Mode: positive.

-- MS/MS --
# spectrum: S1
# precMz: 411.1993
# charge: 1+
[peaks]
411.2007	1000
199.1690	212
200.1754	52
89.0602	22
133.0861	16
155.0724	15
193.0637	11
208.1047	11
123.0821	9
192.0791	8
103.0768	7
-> No annotation. Observed at 346 s.

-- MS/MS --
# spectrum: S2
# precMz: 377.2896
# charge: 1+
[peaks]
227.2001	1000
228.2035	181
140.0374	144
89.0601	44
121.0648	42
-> C20H41O6+; most likely C20H40O6 as [M+H]+. No structure assigned. Class: Fatty Acyls. Observed at 398 s.
Peaks:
  227.2001: C14H27O2+ (C6H14O4 lost)
  121.0648: C8H9O+
  89.0601: C4H9O2+
Candidates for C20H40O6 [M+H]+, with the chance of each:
  2-[2-[2-(2-hydroxyethoxy)ethoxy]ethoxy]ethyl dodecanoate, CCCCCCCCCCCC(=O)OCCOCCOCCOCCO 0.48
  something else 0.52

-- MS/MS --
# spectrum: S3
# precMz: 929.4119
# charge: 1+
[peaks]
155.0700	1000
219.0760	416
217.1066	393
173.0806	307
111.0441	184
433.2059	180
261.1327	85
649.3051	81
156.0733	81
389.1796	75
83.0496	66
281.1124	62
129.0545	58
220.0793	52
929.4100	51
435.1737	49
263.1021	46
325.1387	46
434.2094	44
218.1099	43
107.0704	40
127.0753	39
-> No confident match or formula. Observed at 312 s.

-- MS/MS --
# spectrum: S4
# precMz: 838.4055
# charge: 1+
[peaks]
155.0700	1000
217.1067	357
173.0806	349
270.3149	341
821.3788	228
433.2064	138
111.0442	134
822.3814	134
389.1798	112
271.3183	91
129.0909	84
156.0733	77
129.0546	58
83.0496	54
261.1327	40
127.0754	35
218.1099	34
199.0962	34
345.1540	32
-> Ion formula C38H64NO19+; adduct and structure open. Observed at 341 s.
Peaks:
  821.3788: C38H61O19+ (NH3 lost)
  433.2064: C20H33O10+
  389.1798: C18H29O9+
  270.3149: C18H40N+
  261.1327: C12H21O6+
  217.1067: C10H17O5+
  173.0806: C8H13O4+
  129.0909: C7H13O2+
  129.0546: C6H9O3+
  111.0442: C6H7O2+
  83.0496: C5H7O+

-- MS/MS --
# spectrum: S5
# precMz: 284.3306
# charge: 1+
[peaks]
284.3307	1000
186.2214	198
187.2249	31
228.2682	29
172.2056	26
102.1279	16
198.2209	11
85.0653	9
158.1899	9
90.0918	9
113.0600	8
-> Tentative composition C19H42N+. Observed at 337 s.
Peaks:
  284.3307: precursor
  228.2682: C15H34N+ (C4H8 lost)
  198.2209: C13H28N+ (C6H14 lost)
  186.2214: C12H28N+ (C7H14 lost)
  172.2056: C11H26N+ (C8H16 lost)
  158.1899: C10H24N+ (C9H18 lost)
  102.1279: C6H16N+ (C13H26 lost)

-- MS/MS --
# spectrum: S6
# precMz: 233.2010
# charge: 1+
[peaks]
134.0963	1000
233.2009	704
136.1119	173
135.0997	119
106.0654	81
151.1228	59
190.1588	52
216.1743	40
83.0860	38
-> C15H25N2+; most likely C15H24N2 as [M+H]+. No structure assigned. Observed at 393 s.
Peaks:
  233.2009: precursor
  216.1743: C15H22N+ (NH3 lost)
  190.1588: C13H20N+ (C2H5N lost)
  151.1228: C9H15N2+ (C6H10 lost)
  136.1119: C9H14N+ (C6H11N lost)
  134.0963: C9H12N+ (C6H13N lost)
  106.0654: C7H8N+ (C8H17N lost)

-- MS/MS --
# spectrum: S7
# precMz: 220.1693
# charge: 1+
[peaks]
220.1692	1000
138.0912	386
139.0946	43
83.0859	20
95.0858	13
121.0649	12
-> C14H22NO+; most likely C14H21NO as [M+H]+. No structure assigned. Observed at 284 s.
Peaks:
  220.1692: precursor
  138.0912: C8H12NO+ (C6H10 lost)
  83.0859: C6H11+ (C8H11NO lost)

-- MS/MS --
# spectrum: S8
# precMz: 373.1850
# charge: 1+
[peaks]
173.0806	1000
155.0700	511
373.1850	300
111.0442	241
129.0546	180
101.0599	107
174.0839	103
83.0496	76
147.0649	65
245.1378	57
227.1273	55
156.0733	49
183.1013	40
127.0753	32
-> Ion formula C18H29O8+; adduct and structure open. Observed at 280 s.
Peaks:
  373.1850: precursor
  245.1378: C12H21O5+ (C6H8O3 lost)
  227.1273: C12H19O4+ (C6H10O4 lost)
  173.0806: C8H13O4+
  147.0649: C6H11O4+
  129.0546: C6H9O3+
  111.0442: C6H7O2+
  101.0599: C5H9O2+
  83.0496: C5H7O+

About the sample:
Sample origin: Homo sapiens
Acquired on: Q Exactive
Preparation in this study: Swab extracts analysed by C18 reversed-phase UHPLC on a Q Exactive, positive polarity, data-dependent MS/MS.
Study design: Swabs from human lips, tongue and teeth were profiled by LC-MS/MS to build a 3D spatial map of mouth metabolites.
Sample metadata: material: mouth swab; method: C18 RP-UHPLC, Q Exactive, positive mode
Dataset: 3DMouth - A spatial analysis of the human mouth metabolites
